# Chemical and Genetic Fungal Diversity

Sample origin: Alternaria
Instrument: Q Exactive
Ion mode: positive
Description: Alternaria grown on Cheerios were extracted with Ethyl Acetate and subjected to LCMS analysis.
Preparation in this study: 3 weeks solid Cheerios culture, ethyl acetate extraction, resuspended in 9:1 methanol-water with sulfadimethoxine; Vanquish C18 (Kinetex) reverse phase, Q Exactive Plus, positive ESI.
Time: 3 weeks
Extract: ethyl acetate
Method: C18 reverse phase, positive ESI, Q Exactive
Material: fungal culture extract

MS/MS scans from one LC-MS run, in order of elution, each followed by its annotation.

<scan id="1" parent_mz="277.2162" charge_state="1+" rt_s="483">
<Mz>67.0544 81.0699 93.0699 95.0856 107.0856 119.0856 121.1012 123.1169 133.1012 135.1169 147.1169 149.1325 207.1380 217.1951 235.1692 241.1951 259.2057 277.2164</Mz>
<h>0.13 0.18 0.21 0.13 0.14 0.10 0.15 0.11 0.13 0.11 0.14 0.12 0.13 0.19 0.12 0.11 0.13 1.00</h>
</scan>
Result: Composition C18H29O2+; not identified further. (p = 1.00).
Assigned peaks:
  67.0544 = C5H7+
  81.0699 = C6H9+
  93.0699 = C7H9+
  95.0856 = C7H11+
  107.0856 = C8H11+
  119.0856 = C9H11+
  121.1012 = C9H13+
  123.1169 = C9H15+
  133.1012 = C10H13+
  135.1169 = C10H15+
  147.1169 = C11H15+
  149.1325 = C11H17+
  207.1380 = C13H19O2+ (loss of C5H10)
  217.1951 = C16H25+ (loss of C2H4O2)
  235.1692 = C15H23O2+ (loss of C3H6)
  241.1951 = C18H25+ (loss of 2 H2O)
  259.2057 = C18H27O+ (loss of H2O)
  277.2164 = C18H29O2+ (precursor)

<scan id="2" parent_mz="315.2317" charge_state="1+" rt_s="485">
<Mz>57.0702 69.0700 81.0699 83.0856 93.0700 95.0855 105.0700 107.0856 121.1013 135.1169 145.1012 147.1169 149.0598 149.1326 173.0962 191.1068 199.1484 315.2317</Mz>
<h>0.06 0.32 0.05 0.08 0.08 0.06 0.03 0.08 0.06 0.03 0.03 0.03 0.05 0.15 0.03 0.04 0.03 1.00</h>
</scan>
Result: Composition C21H31O2+; not identified further. (p = 1.00).
Assigned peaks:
  57.0702 = C4H9+
  69.0700 = C5H9+
  81.0699 = C6H9+
  83.0856 = C6H11+
  93.0700 = C7H9+
  95.0855 = C7H11+
  105.0700 = C8H9+
  107.0856 = C8H11+
  121.1013 = C9H13+
  135.1169 = C10H15+
  145.1012 = C11H13+
  147.1169 = C11H15+
  149.0598 = C9H9O2+
  149.1326 = C11H17+
  173.0962 = C12H13O+
  191.1068 = C12H15O2+
  199.1484 = C15H19+
  315.2317 = C21H31O2+ (precursor)

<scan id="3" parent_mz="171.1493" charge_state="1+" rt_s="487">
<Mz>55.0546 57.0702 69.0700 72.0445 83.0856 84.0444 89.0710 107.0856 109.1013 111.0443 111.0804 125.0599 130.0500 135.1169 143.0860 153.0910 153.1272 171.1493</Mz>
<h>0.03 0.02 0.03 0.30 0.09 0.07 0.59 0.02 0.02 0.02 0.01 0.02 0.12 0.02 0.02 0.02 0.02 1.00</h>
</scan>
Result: Ion C9H19N2O+, likely [M+H]+ of C9H18N2O; structure open. (p = 0.94).
Chance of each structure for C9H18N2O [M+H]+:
  0.14 3-Cyclohexyl-1,1-dimethylurea, CN(C)C(=O)NC1CCCCC1
  0.86 none of these
Assigned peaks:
  55.0546 = C4H7+
  69.0700 = C5H9+
  72.0445 = C3H6NO+ (loss of C6H13N)
  83.0856 = C6H11+ (loss of C3H8N2O)
  84.0444 = C4H6NO+ (loss of C5H13N)
  89.0710 = C3H9N2O+ (loss of C6H10)
  171.1493 = C9H19N2O+ (precursor)

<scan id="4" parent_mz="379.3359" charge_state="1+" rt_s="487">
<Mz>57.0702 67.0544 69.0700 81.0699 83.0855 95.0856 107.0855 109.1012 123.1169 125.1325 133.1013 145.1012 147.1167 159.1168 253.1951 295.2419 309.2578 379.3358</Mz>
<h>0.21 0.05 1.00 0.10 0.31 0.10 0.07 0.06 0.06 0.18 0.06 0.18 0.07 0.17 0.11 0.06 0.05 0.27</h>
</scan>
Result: Composition C28H43+; not identified further. Class: Steroids and steroid derivatives. (p = 1.00).
Chance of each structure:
  0.26 Ergosterol, CC(C)C(C)C=CC(C)C1CCC2C3=CC=C4CC(O)CCC4(C)C3CCC21C as [M+H-H2O]+
  0.08 CC(C)C(C)C=CC(C)C1CCC2C3C(O)C=C4CC(O)CCC4(C)C3CCC12C as [M+H-2H2O]+
  0.04 CC1=C(C=CC2=CCCC3(C)C2CCC3C(C)C=CC(C)C(C)C)CC(O)CC1 as [M+H-H2O]+
  0.03 ergosta-7,22-diene-3beta,6beta-diol, CC(C)C(C)C=CC(C)C1CCC2C3=CC(O)C4CC(O)CCC4(C)C3CCC21C as [M+H-2H2O]+
  0.59 none of these
Assigned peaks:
  57.0702 = C4H9+
  67.0544 = C5H7+
  69.0700 = C5H9+
  81.0699 = C6H9+
  83.0855 = C6H11+
  95.0856 = C7H11+
  107.0855 = C8H11+
  109.1012 = C8H13+
  123.1169 = C9H15+
  125.1325 = C9H17+
  133.1013 = C10H13+
  145.1012 = C11H13+
  147.1167 = C11H15+
  159.1168 = C12H15+
  253.1951 = C19H25+
  295.2419 = C22H31+ (loss of C6H12)
  309.2578 = C23H33+ (loss of C5H10)
  379.3358 = C28H43+ (precursor)

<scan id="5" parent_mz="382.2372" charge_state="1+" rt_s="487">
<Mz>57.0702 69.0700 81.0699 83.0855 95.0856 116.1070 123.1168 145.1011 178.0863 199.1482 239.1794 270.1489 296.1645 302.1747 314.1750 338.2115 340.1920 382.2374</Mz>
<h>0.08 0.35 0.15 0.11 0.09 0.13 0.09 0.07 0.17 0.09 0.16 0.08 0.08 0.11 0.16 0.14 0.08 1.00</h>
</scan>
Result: Composition C24H32NO3+; not identified further. (p = 0.99).
Assigned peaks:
  57.0702 = C4H9+
  69.0700 = C5H9+
  81.0699 = C6H9+
  83.0855 = C6H11+
  95.0856 = C7H11+
  116.1070 = C6H14NO+
  123.1168 = C9H15+
  145.1011 = C11H13+
  178.0863 = C10H12NO2+
  199.1482 = C15H19+
  239.1794 = C18H23+
  270.1489 = C17H20NO2+
  296.1645 = C19H22NO2+ (loss of C5H10O)
  302.1747 = C18H24NO3+ (loss of C6H8)
  314.1750 = C19H24NO3+ (loss of C5H8)
  338.2115 = C22H28NO2+ (loss of C2H4O)
  382.2374 = C24H32NO3+ (precursor)

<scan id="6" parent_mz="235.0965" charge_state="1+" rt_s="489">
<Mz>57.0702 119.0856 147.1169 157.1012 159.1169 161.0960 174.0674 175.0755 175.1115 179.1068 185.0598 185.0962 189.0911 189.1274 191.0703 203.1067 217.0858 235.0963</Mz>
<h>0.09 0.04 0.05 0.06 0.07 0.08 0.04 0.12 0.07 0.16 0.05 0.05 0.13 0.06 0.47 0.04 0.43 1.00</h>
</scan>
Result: Composition C13H15O4+; not identified further. (p = 1.00).
Assigned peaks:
  57.0702 = C4H9+
  119.0856 = C9H11+
  147.1169 = C11H15+ (loss of C2O4)
  157.1012 = C12H13+ (loss of CH2O4)
  161.0960 = C11H13O+ (loss of C2H2O3)
  175.0755 = C11H11O2+ (loss of C2H4O2)
  179.1068 = C11H15O2+ (loss of C2O2)
  185.0598 = C12H9O2+ (loss of CH6O2)
  189.0911 = C12H13O2+ (loss of CH2O2)
  191.0703 = C11H11O3+ (loss of C2H4O)
  217.0858 = C13H13O3+ (loss of H2O)
  235.0963 = C13H15O4+ (precursor)

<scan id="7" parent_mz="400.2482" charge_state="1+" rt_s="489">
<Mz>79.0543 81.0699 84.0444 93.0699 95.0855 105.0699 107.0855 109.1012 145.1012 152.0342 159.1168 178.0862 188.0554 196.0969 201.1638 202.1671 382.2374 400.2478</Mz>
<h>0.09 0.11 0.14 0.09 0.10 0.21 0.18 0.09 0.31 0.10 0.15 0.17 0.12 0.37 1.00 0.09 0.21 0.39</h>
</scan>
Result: Tentative: Altersetin (C24H33NO4, [M+H]+), CC=CC=CC1C=CC2CC(C)CCC2C1(C)C(O)=C1C(=O)C(C(C)O)N=C1O, or a close isomer. The isomer CC=CC=CC1C=CC2CC(C)CCC2C1(C)C(=O)c1c(O)[nH]c(C(C)O)c1O fits about as well.
Assigned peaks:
  79.0543 = C6H7+
  81.0699 = C6H9+
  84.0444 = C4H6NO+
  93.0699 = C7H9+
  95.0855 = C7H11+
  105.0699 = C8H9+
  107.0855 = C8H11+
  109.1012 = C8H13+
  145.1012 = C11H13+
  152.0342 = C7H6NO3+
  159.1168 = C12H15+
  178.0862 = C10H12NO2+
  196.0969 = C10H14NO3+
  201.1638 = C15H21+
  382.2374 = C24H32NO3+ (loss of H2O)
  400.2478 = C24H34NO4+ (precursor)

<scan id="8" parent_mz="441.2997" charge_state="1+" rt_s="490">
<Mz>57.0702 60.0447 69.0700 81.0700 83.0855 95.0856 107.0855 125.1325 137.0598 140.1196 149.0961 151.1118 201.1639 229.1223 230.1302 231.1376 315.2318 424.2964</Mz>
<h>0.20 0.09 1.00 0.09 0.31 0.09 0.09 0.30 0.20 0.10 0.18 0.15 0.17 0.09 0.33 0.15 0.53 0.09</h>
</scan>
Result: Composition C28H41O4+; not identified further. (p = 0.93).
Assigned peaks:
  57.0702 = C4H9+
  69.0700 = C5H9+
  81.0700 = C6H9+
  83.0855 = C6H11+
  95.0856 = C7H11+
  107.0855 = C8H11+
  125.1325 = C9H17+
  137.0598 = C8H9O2+
  149.0961 = C10H13O+
  151.1118 = C10H15O+
  201.1639 = C15H21+
  229.1223 = C15H17O2+
  230.1302 = C15H18O2+•
  231.1376 = C15H19O2+
  315.2318 = C21H31O2+

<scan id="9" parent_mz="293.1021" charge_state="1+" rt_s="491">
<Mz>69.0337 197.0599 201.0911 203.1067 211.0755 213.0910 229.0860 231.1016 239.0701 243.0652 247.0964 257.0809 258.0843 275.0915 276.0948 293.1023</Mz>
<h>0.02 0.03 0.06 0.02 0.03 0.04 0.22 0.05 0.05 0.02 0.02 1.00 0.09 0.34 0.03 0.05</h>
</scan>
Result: C15H16O6, seen as [M+H]+. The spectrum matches Altenuene, COc1cc(O)c2c(c1)C1=CC(O)C(O)CC1(C)OC2=O (MSI level 2).
Assigned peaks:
  69.0337 = C4H5O+
  203.1067 = C13H15O2+ (loss of C2H2O4)
  213.0910 = C14H13O2+ (loss of CH4O4)
  229.0860 = C14H13O3+ (loss of CH2O2 + H2O)
  231.1016 = C14H15O3+ (loss of CH2O3)
  239.0701 = C15H11O3+ (loss of 3 H2O)
  247.0964 = C14H15O4+ (loss of CH2O2)
  257.0809 = C15H13O4+ (loss of 2 H2O)
  275.0915 = C15H15O5+ (loss of H2O)
  293.1023 = C15H17O6+ (precursor)

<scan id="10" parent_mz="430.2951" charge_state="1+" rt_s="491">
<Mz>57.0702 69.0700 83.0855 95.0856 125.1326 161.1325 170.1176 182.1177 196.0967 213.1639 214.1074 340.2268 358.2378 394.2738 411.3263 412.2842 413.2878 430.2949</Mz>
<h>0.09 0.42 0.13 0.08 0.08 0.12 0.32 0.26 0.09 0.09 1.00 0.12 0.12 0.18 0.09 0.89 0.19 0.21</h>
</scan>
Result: Level 2: C26H39NO4 | [M+H]+ | CCC(C)c1c(O)c(C(=O)C2C3C(C)CC(C)CC3C=CC2C2(C)OC2C)c(O)n1C.
Assigned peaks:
  57.0702 = C4H9+ (*C(C)CC)
  69.0700 = C5H9+
  95.0856 = C7H11+
  161.1325 = C12H17+
  170.1176 = C9H16NO2+ (*c1c(O)c(C(C)CC)n(C)c1O)
  182.1177 = C10H16NO2+
  196.0967 = C10H14NO3+ (*C(=O)c1c(O)c(C(C)CC)n(C)c1O)
  213.1639 = C16H21+
  214.1074 = C10H16NO4+
  340.2268 = C22H30NO2+ (loss of C4H10O2)
  358.2378 = C22H32NO3+ (*C1C=CC2CC(C)CC(C)C2C1C(=O)c1c(O)c(C(C)CC)n(C)c1O)
  394.2738 = C26H36NO2+ (loss of 2 H2O)
  412.2842 = C26H38NO3+ (loss of H2O)
  430.2949 = C26H40NO4+ (precursor)

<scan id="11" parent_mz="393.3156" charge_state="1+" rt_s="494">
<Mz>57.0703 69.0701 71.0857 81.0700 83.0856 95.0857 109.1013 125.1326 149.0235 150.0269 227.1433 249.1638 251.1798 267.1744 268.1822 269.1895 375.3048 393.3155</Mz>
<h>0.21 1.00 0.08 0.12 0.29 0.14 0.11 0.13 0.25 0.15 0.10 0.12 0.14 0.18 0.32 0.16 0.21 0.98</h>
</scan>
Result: Composition C28H41O+; not identified further. (p = 0.95).
Assigned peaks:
  57.0703 = C4H9+
  69.0701 = C5H9+
  71.0857 = C5H11+
  81.0700 = C6H9+
  83.0856 = C6H11+
  95.0857 = C7H11+
  109.1013 = C8H13+
  125.1326 = C9H17+
  227.1433 = C16H19O+
  249.1638 = C19H21+
  251.1798 = C19H23+
  267.1744 = C19H23O+
  268.1822 = C19H24O+•
  269.1895 = C19H25O+
  375.3048 = C28H39+ (loss of H2O)
  393.3155 = C28H41O+ (precursor)

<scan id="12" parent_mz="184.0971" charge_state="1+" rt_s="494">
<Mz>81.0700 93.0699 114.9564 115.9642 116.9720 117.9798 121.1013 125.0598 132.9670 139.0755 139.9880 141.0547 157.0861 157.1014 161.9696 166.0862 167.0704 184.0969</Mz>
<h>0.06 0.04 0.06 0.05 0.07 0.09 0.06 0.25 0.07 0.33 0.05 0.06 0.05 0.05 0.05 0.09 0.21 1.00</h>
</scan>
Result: Composition C9H14NO3+; not identified further. (p = 0.99).
Assigned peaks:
  81.0700 = C6H9+
  93.0699 = C7H9+ (loss of C2H5NO3)
  125.0598 = C7H9O2+ (loss of C2H5NO)
  139.0755 = C8H11O2+ (loss of CH3NO)
  141.0547 = C7H9O3+ (loss of C2H5N)
  157.0861 = C8H13O3+ (loss of HCN)
  166.0862 = C9H12NO2+ (loss of H2O)
  167.0704 = C9H11O3+ (loss of NH3)
  184.0969 = C9H14NO3+ (precursor)

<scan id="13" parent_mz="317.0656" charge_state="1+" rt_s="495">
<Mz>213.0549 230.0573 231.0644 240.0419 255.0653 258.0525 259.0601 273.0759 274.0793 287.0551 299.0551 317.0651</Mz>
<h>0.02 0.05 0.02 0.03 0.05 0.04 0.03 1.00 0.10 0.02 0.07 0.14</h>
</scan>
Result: Composition C16H13O7+; not identified further. (p = 1.00).
Assigned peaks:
  255.0653 = C15H11O4+ (loss of CH2O3)
  273.0759 = C15H13O5+ (loss of CO2)
  299.0551 = C16H11O6+ (loss of H2O)
  317.0651 = C16H13O7+ (precursor)

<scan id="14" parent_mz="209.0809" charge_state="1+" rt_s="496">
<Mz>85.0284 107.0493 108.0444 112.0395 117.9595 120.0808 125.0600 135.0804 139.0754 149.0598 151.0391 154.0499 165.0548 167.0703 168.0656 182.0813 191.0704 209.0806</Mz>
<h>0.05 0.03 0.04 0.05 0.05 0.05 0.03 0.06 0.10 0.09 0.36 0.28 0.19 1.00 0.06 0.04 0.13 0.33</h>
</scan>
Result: Composition C11H13O4+; not identified further. (p = 1.00).
Assigned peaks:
  85.0284 = C4H5O2+
  135.0804 = C9H11O+ (loss of C2H2O3)
  139.0754 = C8H11O2+ (loss of C3H2O2)
  149.0598 = C9H9O2+ (loss of C2H4O2)
  151.0391 = C8H7O3+ (loss of C3H6O)
  165.0548 = C9H9O3+ (loss of C2H4O)
  167.0703 = C9H11O3+ (loss of C2H2O)
  191.0704 = C11H11O3+ (loss of H2O)
  209.0806 = C11H13O4+ (precursor)

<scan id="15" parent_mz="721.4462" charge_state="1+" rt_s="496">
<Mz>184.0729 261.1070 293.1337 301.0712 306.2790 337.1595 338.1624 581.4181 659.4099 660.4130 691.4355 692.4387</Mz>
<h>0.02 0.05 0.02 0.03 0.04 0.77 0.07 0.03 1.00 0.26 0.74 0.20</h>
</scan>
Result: Unknown.

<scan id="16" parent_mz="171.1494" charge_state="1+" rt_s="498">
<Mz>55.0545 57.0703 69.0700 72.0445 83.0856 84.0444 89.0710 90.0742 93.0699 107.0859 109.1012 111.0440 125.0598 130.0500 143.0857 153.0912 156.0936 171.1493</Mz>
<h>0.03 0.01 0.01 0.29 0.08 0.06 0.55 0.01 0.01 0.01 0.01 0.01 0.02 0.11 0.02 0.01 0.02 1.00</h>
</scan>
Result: Ion C9H19N2O+, likely [M+H]+ of C9H18N2O; structure open. (p = 0.94).
Chance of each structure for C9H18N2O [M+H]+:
  0.14 3-Cyclohexyl-1,1-dimethylurea, CN(C)C(=O)NC1CCCCC1
  0.86 none of these
Assigned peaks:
  55.0545 = C4H7+
  72.0445 = C3H6NO+ (loss of C6H13N)
  83.0856 = C6H11+ (loss of C3H8N2O)
  84.0444 = C4H6NO+ (loss of C5H13N)
  89.0710 = C3H9N2O+ (loss of C6H10)
  171.1493 = C9H19N2O+ (precursor)

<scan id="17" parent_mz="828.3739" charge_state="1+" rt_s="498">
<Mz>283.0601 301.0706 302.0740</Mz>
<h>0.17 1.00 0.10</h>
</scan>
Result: No confident match or formula.

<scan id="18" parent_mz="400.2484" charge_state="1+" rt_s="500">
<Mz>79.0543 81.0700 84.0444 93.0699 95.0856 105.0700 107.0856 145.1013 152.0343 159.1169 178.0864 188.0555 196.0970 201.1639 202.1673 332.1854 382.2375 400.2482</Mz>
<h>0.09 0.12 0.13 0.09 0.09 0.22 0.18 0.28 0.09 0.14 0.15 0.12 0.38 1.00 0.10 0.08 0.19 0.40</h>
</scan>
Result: Putatively Altersetin (C24H33NO4, [M+H]+): CC=CC=CC1C=CC2CC(C)CCC2C1(C)C(O)=C1C(=O)C(C(C)O)N=C1O The spectrum does not separate it from CC=CC=CC1C=CC2CC(C)CCC2C1(C)C(=O)c1c(O)[nH]c(C(C)O)c1O.
Assigned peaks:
  79.0543 = C6H7+
  81.0700 = C6H9+
  84.0444 = C4H6NO+
  93.0699 = C7H9+
  95.0856 = C7H11+
  105.0700 = C8H9+
  107.0856 = C8H11+
  145.1013 = C11H13+
  152.0343 = C7H6NO3+
  159.1169 = C12H15+
  178.0864 = C10H12NO2+
  196.0970 = C10H14NO3+
  201.1639 = C15H21+
  332.1854 = C19H26NO4+ (loss of C5H8)
  382.2375 = C24H32NO3+ (loss of H2O)
  400.2482 = C24H34NO4+ (precursor)

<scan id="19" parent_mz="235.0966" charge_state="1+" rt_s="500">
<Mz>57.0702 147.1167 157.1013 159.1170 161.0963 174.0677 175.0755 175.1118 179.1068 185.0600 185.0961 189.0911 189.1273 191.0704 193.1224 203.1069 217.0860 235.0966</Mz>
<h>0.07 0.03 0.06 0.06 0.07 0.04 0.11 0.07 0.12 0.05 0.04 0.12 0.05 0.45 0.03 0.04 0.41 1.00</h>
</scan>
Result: Composition C13H15O4+; not identified further. (p = 1.00).
Assigned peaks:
  57.0702 = C4H9+
  147.1167 = C11H15+ (loss of C2O4)
  157.1013 = C12H13+ (loss of CH2O4)
  161.0963 = C11H13O+ (loss of C2H2O3)
  175.0755 = C11H11O2+ (loss of C2H4O2)
  179.1068 = C11H15O2+ (loss of C2O2)
  185.0600 = C12H9O2+ (loss of CH6O2)
  189.0911 = C12H13O2+ (loss of CH2O2)
  191.0704 = C11H11O3+ (loss of C2H4O)
  217.0860 = C13H13O3+ (loss of H2O)
  235.0966 = C13H15O4+ (precursor)

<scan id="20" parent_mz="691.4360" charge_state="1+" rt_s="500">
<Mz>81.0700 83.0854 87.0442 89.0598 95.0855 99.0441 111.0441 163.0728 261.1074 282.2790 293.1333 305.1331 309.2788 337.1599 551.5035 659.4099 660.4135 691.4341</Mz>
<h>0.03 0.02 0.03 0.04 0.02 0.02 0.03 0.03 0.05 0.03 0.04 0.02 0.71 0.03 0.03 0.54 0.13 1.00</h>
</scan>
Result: No annotation.

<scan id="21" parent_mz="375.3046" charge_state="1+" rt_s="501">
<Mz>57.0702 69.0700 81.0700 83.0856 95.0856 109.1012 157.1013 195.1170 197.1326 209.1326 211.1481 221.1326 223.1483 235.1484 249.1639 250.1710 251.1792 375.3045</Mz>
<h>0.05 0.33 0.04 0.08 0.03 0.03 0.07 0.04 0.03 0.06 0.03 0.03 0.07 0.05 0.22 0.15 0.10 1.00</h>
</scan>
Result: Composition C28H39+; not identified further. (p = 1.00).
Assigned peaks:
  57.0702 = C4H9+
  69.0700 = C5H9+
  81.0700 = C6H9+
  83.0856 = C6H11+
  95.0856 = C7H11+
  109.1012 = C8H13+
  157.1013 = C12H13+
  195.1170 = C15H15+
  197.1326 = C15H17+
  209.1326 = C16H17+
  211.1481 = C16H19+
  221.1326 = C17H17+
  223.1483 = C17H19+
  235.1484 = C18H19+
  249.1639 = C19H21+
  250.1710 = C19H22+•
  251.1792 = C19H23+
  375.3045 = C28H39+ (precursor)

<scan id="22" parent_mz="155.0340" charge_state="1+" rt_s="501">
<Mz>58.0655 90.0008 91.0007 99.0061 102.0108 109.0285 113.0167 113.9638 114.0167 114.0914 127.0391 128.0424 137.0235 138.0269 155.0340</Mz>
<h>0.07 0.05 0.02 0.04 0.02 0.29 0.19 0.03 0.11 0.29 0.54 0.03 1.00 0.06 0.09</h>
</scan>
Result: Ion C7H7O4+, likely [M+H]+ of C7H6O4; structure open. (p = 0.98).
Chance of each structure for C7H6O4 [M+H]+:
  0.08 Xylaric acid, O=C(O)Cc1coccc1=O
  0.05 2,3-Dihydroxybenzoic acid, O=C(O)c1cccc(O)c1O
  0.03 3,7-Dihydroxytropolone, O=c1c(O)cccc(O)c1O
  0.84 none of these
Assigned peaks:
  109.0285 = C6H5O2+ (loss of CH2O2)
  127.0391 = C6H7O3+ (loss of CO)
  137.0235 = C7H5O3+ (loss of H2O)
  155.0340 = C7H7O4+ (precursor)

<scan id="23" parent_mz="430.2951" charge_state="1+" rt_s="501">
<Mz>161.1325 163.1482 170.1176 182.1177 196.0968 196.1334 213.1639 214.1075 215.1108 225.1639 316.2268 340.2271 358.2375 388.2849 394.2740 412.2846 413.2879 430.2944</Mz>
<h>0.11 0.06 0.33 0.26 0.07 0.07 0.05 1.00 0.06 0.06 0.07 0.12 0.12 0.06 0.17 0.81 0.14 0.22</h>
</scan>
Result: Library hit: CCC(C)c1c(O)c(C(=O)C2C3C(C)CC(C)CC3C=CC2C2(C)OC2C)c(O)n1C; C26H39NO4; [M+H]+.
Assigned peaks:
  161.1325 = C12H17+
  163.1482 = C12H19+
  170.1176 = C9H16NO2+ (*c1c(O)c(C(C)CC)n(C)c1O)
  182.1177 = C10H16NO2+
  196.0968 = C10H14NO3+ (*C(=O)c1c(O)c(C(C)CC)n(C)c1O)
  196.1334 = C11H18NO2+
  213.1639 = C16H21+
  214.1075 = C10H16NO4+
  225.1639 = C17H21+
  316.2268 = C20H30NO2+
  340.2271 = C22H30NO2+ (loss of C4H10O2)
  358.2375 = C22H32NO3+ (*C1C=CC2CC(C)CC(C)C2C1C(=O)c1c(O)c(C(C)CC)n(C)c1O)
  388.2849 = C24H38NO3+ (loss of C2H2O)
  394.2740 = C26H36NO2+ (loss of 2 H2O)
  412.2846 = C26H38NO3+ (loss of H2O)
  430.2944 = C26H40NO4+ (precursor)

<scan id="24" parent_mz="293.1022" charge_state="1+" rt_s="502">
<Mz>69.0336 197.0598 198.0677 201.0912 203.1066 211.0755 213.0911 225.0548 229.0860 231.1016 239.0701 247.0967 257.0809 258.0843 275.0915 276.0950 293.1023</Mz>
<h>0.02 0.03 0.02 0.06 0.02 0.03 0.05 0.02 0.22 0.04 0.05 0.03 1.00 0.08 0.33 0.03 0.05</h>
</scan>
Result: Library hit: Altenuene; C15H16O6; [M+H]+; COc1cc(O)c2c(c1)C1=CC(O)C(O)CC1(C)OC2=O. Isomers are not excluded.
Assigned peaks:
  197.0598 = C13H9O2+ (loss of C2H8O4)
  201.0912 = C13H13O2+ (loss of C2H4O4)
  203.1066 = C13H15O2+ (loss of C2H2O4)
  211.0755 = C14H11O2+ (loss of CH6O4)
  213.0911 = C14H13O2+ (loss of CH4O4)
  225.0548 = C14H9O3+ (loss of CH8O3)
  229.0860 = C14H13O3+ (loss of CH2O2 + H2O)
  231.1016 = C14H15O3+ (loss of CH2O3)
  239.0701 = C15H11O3+ (loss of 3 H2O)
  247.0967 = C14H15O4+ (loss of CH2O2)
  257.0809 = C15H13O4+ (loss of 2 H2O)
  275.0915 = C15H15O5+ (loss of H2O)
  293.1023 = C15H17O6+ (precursor)

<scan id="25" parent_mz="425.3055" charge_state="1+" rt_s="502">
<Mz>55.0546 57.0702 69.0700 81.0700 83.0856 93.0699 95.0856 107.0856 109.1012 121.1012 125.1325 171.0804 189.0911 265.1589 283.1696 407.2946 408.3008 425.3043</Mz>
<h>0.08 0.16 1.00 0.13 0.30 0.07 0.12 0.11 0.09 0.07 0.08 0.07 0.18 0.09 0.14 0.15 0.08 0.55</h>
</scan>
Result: Composition C28H41O3+; not identified further. (p = 0.99).
Assigned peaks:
  55.0546 = C4H7+
  57.0702 = C4H9+
  69.0700 = C5H9+
  81.0700 = C6H9+
  83.0856 = C6H11+
  93.0699 = C7H9+
  95.0856 = C7H11+
  107.0856 = C8H11+
  109.1012 = C8H13+
  121.1012 = C9H13+
  125.1325 = C9H17+
  171.0804 = C12H11O+
  189.0911 = C12H13O2+
  265.1589 = C19H21O+
  283.1696 = C19H23O2+
  407.2946 = C28H39O2+ (loss of H2O)
  425.3043 = C28H41O3+ (precursor)

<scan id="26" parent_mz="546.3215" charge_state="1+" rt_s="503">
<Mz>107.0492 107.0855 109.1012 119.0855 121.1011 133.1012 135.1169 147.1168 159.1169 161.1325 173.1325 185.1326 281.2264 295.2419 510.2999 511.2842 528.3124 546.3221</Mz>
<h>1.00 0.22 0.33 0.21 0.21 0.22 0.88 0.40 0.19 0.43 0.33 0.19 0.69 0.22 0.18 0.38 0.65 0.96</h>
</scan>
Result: Composition C34H44NO5+; not identified further. (p = 0.93).
Assigned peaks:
  107.0492 = C7H7O+
  107.0855 = C8H11+
  109.1012 = C8H13+
  119.0855 = C9H11+
  121.1011 = C9H13+
  133.1012 = C10H13+
  135.1169 = C10H15+
  147.1168 = C11H15+
  159.1169 = C12H15+
  161.1325 = C12H17+
  173.1325 = C13H17+
  185.1326 = C14H17+
  281.2264 = C21H29+
  295.2419 = C22H31+
  510.2999 = C34H40NO3+ (loss of 2 H2O)
  511.2842 = C34H39O4+ (loss of H2O + NH3)
  528.3124 = C34H42NO4+ (loss of H2O)
  546.3221 = C34H44NO5+ (precursor)

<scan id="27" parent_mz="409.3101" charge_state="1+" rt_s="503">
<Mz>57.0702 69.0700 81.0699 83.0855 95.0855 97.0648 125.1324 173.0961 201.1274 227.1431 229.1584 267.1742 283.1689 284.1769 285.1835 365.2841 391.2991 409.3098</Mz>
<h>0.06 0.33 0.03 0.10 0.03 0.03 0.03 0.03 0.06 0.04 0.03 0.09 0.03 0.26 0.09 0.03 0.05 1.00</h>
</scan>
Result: Ion formula probably C28H41O2+. (p = 0.89).
Assigned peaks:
  57.0702 = C4H9+
  69.0700 = C5H9+
  81.0699 = C6H9+
  83.0855 = C6H11+
  95.0855 = C7H11+
  97.0648 = C6H9O+
  125.1324 = C9H17+
  173.0961 = C12H13O+
  201.1274 = C14H17O+
  227.1431 = C16H19O+
  229.1584 = C16H21O+
  267.1742 = C19H23O+
  283.1689 = C19H23O2+
  284.1769 = C19H24O2+•
  365.2841 = C26H37O+ (loss of C2H4O)
  391.2991 = C28H39O+ (loss of H2O)
  409.3098 = C28H41O2+ (precursor)

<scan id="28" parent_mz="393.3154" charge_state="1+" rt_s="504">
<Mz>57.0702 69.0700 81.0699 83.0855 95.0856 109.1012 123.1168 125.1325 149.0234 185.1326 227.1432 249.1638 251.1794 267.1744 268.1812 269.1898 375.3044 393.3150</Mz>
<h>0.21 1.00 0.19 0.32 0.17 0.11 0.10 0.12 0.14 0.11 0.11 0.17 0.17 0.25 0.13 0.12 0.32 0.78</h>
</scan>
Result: Composition C28H41O+; not identified further. Class: Steroids and steroid derivatives. (p = 0.96).
Assigned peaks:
  57.0702 = C4H9+
  69.0700 = C5H9+
  81.0699 = C6H9+
  83.0855 = C6H11+
  95.0856 = C7H11+
  109.1012 = C8H13+
  123.1168 = C9H15+
  125.1325 = C9H17+
  185.1326 = C14H17+
  227.1432 = C16H19O+
  249.1638 = C19H21+
  251.1794 = C19H23+
  267.1744 = C19H23O+
  269.1898 = C19H25O+
  375.3044 = C28H39+ (loss of H2O)
  393.3150 = C28H41O+ (precursor)

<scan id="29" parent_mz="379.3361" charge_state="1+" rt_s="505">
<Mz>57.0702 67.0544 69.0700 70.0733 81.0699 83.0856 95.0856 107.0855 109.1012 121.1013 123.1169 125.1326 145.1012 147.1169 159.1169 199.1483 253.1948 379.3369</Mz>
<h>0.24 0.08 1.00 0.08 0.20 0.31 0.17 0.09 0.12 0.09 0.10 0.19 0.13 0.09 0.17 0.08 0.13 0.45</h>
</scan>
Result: Composition C28H43+; not identified further. Class: Steroids and steroid derivatives. (p = 1.00).
Chance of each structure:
  0.26 Ergosterol, CC(C)C(C)C=CC(C)C1CCC2C3=CC=C4CC(O)CCC4(C)C3CCC21C as [M+H-H2O]+
  0.08 CC(C)C(C)C=CC(C)C1CCC2C3C(O)C=C4CC(O)CCC4(C)C3CCC12C as [M+H-2H2O]+
  0.04 CC1=C(C=CC2=CCCC3(C)C2CCC3C(C)C=CC(C)C(C)C)CC(O)CC1 as [M+H-H2O]+
  0.03 ergosta-7,22-diene-3beta,6beta-diol, CC(C)C(C)C=CC(C)C1CCC2C3=CC(O)C4CC(O)CCC4(C)C3CCC21C as [M+H-2H2O]+
  0.59 none of these
Assigned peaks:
  57.0702 = C4H9+
  67.0544 = C5H7+
  69.0700 = C5H9+
  81.0699 = C6H9+
  83.0856 = C6H11+
  95.0856 = C7H11+
  107.0855 = C8H11+
  109.1012 = C8H13+
  121.1013 = C9H13+
  123.1169 = C9H15+
  125.1326 = C9H17+
  145.1012 = C11H13+
  147.1169 = C11H15+
  159.1169 = C12H15+
  199.1483 = C15H19+
  253.1948 = C19H25+
  379.3369 = C28H43+ (precursor)
